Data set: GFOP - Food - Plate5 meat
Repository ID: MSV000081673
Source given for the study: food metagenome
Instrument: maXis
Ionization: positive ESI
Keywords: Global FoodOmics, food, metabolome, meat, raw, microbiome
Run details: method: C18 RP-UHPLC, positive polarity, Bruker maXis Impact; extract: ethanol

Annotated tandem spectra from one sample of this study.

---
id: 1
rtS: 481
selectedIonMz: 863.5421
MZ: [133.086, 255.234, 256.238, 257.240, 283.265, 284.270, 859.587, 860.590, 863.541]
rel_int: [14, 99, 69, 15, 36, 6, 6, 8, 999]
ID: Unknown.

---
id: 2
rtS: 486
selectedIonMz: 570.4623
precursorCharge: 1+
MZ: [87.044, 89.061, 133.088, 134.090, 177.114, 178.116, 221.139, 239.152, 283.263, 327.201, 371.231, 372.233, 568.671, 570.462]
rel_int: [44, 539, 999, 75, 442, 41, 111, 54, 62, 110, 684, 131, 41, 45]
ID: The ion is C29H64NO9+. Likely class: Organooxygen compounds. (p = 0.97).
Peaks: 87.044 C4H7O2+ | 89.061 C4H9O2+ | 221.139 C10H21O5+ | 283.263 C18H35O2+ | 327.201 C14H31O8+ | 371.231 C16H35O9+ loss of C13H29N | 570.462 C29H64NO9+ (precursor)

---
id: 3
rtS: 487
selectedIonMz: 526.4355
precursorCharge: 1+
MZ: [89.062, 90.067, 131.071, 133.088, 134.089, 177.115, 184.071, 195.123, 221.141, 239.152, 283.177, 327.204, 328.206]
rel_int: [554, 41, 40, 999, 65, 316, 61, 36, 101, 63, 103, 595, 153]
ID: The ion is C27H60NO8+. Likely class: Organooxygen compounds. (p = 0.99).
Peaks: 131.071 C6H11O3+ | 283.177 C12H27O7+ | 327.204 C14H31O8+ loss of C13H29N

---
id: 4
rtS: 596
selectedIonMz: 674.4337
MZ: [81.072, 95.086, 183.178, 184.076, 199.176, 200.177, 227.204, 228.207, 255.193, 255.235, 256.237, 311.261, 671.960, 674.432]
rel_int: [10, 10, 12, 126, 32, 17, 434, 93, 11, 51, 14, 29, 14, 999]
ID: No confident match or formula.

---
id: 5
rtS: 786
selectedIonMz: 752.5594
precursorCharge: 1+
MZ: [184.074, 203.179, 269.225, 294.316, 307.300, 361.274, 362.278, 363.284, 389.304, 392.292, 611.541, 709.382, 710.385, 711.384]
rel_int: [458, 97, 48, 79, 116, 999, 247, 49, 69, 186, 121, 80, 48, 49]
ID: The ion is C43H79NO7P+. Likely class: Glycerophospholipids. (p = 1.00).
Peaks: 184.074 C5H15NO4P+ | 203.179 C15H23+ | 269.225 C20H29+ | 294.316 C20H40N+ | 307.300 C21H39O+ | 361.274 C23H37O3+ | 389.304 C25H41O3+ | 611.541 C41H71O3+ loss of C2H8NO4P

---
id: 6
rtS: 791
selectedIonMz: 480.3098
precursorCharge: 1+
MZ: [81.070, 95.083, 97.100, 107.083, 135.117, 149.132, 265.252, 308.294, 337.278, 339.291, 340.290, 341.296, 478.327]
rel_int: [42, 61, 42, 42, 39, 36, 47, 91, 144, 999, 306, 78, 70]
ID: lysophosphatidylethanolamine; LPE 18:1; C23H46NO7P; [M+H]+. Double-bond position and branching are not determined.
Peaks: 81.070 C6H9+ | 265.252 C18H33O+ | 308.294 C20H38NO+ loss of C3H9O6P | 339.291 C21H39O3+ loss of C2H8NO4P
